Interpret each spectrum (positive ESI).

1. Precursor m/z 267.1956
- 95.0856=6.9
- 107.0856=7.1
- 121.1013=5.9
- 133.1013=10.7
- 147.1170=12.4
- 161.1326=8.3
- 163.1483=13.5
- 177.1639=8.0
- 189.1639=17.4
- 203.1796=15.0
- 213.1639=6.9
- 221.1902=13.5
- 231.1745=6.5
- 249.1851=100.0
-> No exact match. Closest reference: 12,15-dihydroxy-7-methyl-8-oxabicyclo[11.3.0]hexadeca-2,10-dien-9-one, CC1CCCC=CC2CC(O)CC2C(O)C=CC(=O)O1 ([M+H-H2O]+ 263.1642), shifted by +4.0313 (+H4). That gives C16H27O3+. Probably four more hydrogens; the site is not known. The scaffold is a hypothesis. Elutes at 9.1 min.
Assigned peaks: 95.0856: C7H11+ loss of C9H16O3; 107.0856: C8H11+ loss of C8H16O3; 121.1013: C9H13+ loss of C7H14O3; 133.1013: C10H13+ loss of C6H14O3; 147.1170: C11H15+ loss of C5H12O3; 161.1326: C12H17+ loss of C4H10O3; 163.1483: C12H19+ loss of C4H8O3; 177.1639: C13H21+ loss of C3H6O3; 189.1639: C14H21+ loss of C2H6O3; 203.1796: C15H23+ loss of CH2O2 + H2O; 213.1639: C16H21+ loss of 3 H2O; 221.1902: C15H25O+ loss of CH2O2; 231.1745: C16H23O+ loss of 2 H2O; 249.1851: C16H25O2+ loss of H2O

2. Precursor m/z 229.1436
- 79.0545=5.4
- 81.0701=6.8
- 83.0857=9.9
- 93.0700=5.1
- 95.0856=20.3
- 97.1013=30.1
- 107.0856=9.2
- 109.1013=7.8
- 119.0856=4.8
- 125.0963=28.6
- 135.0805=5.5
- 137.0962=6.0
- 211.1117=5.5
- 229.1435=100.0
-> The ion is C12H21O4+. Elutes at 9.1 min.
Assigned peaks: 79.0545: C6H7+ loss of C6H14O4; 81.0701: C6H9+ loss of C6H12O4; 83.0857: C6H11+ loss of C6H10O4; 93.0700: C7H9+ loss of C5H12O4; 95.0856: C7H11+ loss of C5H10O4; 97.1013: C7H13+ loss of C5H8O4; 107.0856: C8H11+ loss of C4H10O4; 109.1013: C8H13+ loss of C4H8O4; 119.0856: C9H11+ loss of C3H10O4; 125.0963: C8H13O+ loss of C4H8O3; 135.0805: C9H11O+ loss of C3H10O3; 137.0962: C9H13O+ loss of C3H8O3; 229.1435: C12H21O4+ precursor

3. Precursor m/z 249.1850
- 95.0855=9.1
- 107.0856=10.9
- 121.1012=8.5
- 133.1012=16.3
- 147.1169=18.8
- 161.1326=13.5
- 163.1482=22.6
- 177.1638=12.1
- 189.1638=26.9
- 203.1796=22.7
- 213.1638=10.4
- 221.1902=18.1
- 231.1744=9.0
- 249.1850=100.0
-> The ion is C16H25O2+. Elutes at 9.1 min.
Assigned peaks: 95.0855: C7H11+ loss of C9H14O2; 107.0856: C8H11+ loss of C8H14O2; 121.1012: C9H13+ loss of C7H12O2; 133.1012: C10H13+ loss of C6H12O2; 147.1169: C11H15+ loss of C5H10O2; 161.1326: C12H17+ loss of C4H8O2; 163.1482: C12H19+ loss of C4H6O2; 177.1638: C13H21+ loss of C3H4O2; 189.1638: C14H21+ loss of C2H4O2; 203.1796: C15H23+ loss of CH2O2; 213.1638: C16H21+ loss of 2 H2O; 221.1902: C15H25O+ loss of CO; 231.1744: C16H23O+ loss of H2O; 249.1850: C16H25O2+ precursor

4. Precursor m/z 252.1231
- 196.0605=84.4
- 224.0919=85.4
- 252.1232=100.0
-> The ion is C13H18NO4+. Elutes at 9.1 min.
Assigned peaks: 196.0605: C9H10NO4+ loss of C4H8; 224.0919: C11H14NO4+ loss of C2H4; 252.1232: C13H18NO4+ precursor

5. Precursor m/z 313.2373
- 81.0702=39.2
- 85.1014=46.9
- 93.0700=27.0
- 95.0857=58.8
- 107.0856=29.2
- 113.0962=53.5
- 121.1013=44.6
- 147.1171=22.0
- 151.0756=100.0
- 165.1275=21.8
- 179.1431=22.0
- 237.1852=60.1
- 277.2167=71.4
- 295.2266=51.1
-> The ion is C18H33O4+. Elutes at 9.2 min.
Assigned peaks: 81.0702: C6H9+; 85.1014: C6H13+; 93.0700: C7H9+; 95.0857: C7H11+; 107.0856: C8H11+; 113.0962: C7H13O+; 121.1013: C9H13+ loss of C9H20O4; 147.1171: C11H15+ loss of C7H18O4; 151.0756: C9H11O2+ loss of C9H22O2; 165.1275: C11H17O+ loss of C7H16O3; 179.1431: C12H19O+ loss of C6H14O3; 237.1852: C15H25O2+ loss of C3H8O2; 277.2167: C18H29O2+ loss of 2 H2O; 295.2266: C18H31O3+ loss of H2O

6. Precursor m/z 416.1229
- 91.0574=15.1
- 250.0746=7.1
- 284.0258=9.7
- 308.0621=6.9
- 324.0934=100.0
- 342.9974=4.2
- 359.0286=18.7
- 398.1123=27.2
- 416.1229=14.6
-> Not annotated. Elutes at 9.0 min.

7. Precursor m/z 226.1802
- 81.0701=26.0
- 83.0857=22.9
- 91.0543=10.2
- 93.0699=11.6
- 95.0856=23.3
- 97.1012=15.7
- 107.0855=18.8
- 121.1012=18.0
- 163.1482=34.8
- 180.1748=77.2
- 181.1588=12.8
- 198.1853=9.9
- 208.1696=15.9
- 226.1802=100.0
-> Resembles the [M+H-H2O]+ spectrum of Brassylic acid (O=C(O)CCCCCCCCCCCC(=O)O, m/z 227.1642); the precursor differs by +HN -O. That gives C13H24NO2+. Probably O replaced by NH (such as acid to amide); the site is not known. Treat the relationship as a lead only. Elutes at 9.2 min.
Assigned peaks: 81.0701: C6H9+ loss of C7H15NO2; 83.0857: C6H11+ loss of C7H13NO2; 91.0543: C7H7+ loss of C6H17NO2; 93.0699: C7H9+ loss of C6H15NO2; 95.0856: C7H11+ loss of C6H13NO2; 97.1012: C7H13+ loss of C6H11NO2; 107.0855: C8H11+ loss of C5H13NO2; 121.1012: C9H13+ loss of C4H11NO2; 163.1482: C12H19+ loss of CH5NO2; 180.1748: C12H22N+ loss of CH2O2; 181.1588: C12H21O+ loss of CH3NO; 208.1696: C13H22NO+ loss of H2O; 226.1802: C13H24NO2+ precursor

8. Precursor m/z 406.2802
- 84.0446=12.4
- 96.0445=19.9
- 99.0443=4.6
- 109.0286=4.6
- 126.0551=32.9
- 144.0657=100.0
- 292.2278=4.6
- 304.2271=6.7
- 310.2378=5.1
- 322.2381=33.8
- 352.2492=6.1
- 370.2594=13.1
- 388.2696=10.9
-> C20H40NO7+; most likely C20H39NO7 as [M+H]+. No structure assigned. Elutes at 9.1 min.
Possible structures for C20H39NO7 [M+H]+ (probability): CCCCCCCCCCCC(O)CC(=O)NC(C=O)C(O)C(O)C(O)CO: 0.15; CCCCCCCCCCCC(O)CC(=O)NC1C(O)OC(CO)C(O)C1O (in silico): 0.06; CCCCCCCCCCCCC(O)C(=O)NC(C=O)C(O)C(O)C(O)CO: 0.04; something else: 0.75
Assigned peaks: 84.0446: C4H6NO+; 96.0445: C5H6NO+; 99.0443: C5H7O2+; 109.0286: C6H5O2+; 126.0551: C6H8NO2+; 144.0657: C6H10NO3+; 292.2278: C18H30NO2+ loss of C2H10O5; 304.2271: C19H30NO2+ loss of CH10O5; 310.2378: C18H32NO3+ loss of C2H8O4; 322.2381: C19H32NO3+ loss of CH8O4; 352.2492: C20H34NO4+ loss of 3 H2O; 370.2594: C20H36NO5+ loss of 2 H2O; 388.2696: C20H38NO6+ loss of H2O

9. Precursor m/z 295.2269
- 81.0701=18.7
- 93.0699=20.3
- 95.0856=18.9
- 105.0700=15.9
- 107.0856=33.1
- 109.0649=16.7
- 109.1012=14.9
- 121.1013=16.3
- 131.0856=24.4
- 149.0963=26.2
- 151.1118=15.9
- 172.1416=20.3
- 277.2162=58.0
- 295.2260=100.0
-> The ion is C18H31O3+. Elutes at 9.2 min.
Assigned peaks: 81.0701: C6H9+; 93.0699: C7H9+; 95.0856: C7H11+; 105.0700: C8H9+ loss of C10H22O3; 107.0856: C8H11+ loss of C10H20O3; 109.0649: C7H9O+ loss of C11H22O2; 109.1012: C8H13+ loss of C10H18O3; 121.1013: C9H13+ loss of C9H18O3; 131.0856: C10H11+ loss of C8H20O3; 149.0963: C10H13O+ loss of C8H18O2; 151.1118: C10H15O+ loss of C8H16O2; 277.2162: C18H29O2+ loss of H2O; 295.2260: C18H31O3+ precursor

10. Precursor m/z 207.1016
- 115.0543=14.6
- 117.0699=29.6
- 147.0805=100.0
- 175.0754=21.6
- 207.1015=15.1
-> Level 3: related to the [M+H-H2O]+ ion of Sinapyl alcohol, COc1cc(C=CCO)cc(OC)c1O, with +CH2 (+14.0157 Da). That gives C12H15O3+. Treat the relationship as a lead only. Elutes at 9.1 min.
Assigned peaks: 115.0543: C9H7+ loss of C3H8O3; 117.0699: C9H9+ loss of C3H6O3; 147.0805: C10H11O+ loss of C2H4O2; 175.0754: C11H11O2+ loss of CH4O; 207.1015: C12H15O3+ precursor

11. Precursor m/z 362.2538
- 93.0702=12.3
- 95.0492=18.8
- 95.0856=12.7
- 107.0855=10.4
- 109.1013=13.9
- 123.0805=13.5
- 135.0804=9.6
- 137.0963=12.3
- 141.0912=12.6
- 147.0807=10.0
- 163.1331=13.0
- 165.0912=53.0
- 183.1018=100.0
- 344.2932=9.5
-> C18H36NO6+; most likely C18H32O6 as [M+NH4]+. No structure assigned. Elutes at 9.1 min.
Assigned peaks: 93.0702: C7H9+; 95.0492: C6H7O+; 95.0856: C7H11+; 107.0855: C8H11+; 109.1013: C8H13+; 123.0805: C8H11O+; 135.0804: C9H11O+; 137.0963: C9H13O+; 141.0912: C8H13O2+; 147.0807: C10H11O+; 163.1331: C8H19O3+ loss of C10H17NO3; 165.0912: C10H13O2+ loss of C8H23NO4; 183.1018: C10H15O3+ loss of C8H21NO3

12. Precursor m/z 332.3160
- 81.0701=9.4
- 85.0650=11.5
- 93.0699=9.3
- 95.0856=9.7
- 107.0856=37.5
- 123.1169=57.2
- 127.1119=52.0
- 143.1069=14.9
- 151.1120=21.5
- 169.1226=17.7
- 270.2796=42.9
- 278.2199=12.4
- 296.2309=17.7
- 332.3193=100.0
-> No confident match or formula. Elutes at 9.2 min.

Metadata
Source given for the study: environmental samples
Instrument: Q Exactive
Study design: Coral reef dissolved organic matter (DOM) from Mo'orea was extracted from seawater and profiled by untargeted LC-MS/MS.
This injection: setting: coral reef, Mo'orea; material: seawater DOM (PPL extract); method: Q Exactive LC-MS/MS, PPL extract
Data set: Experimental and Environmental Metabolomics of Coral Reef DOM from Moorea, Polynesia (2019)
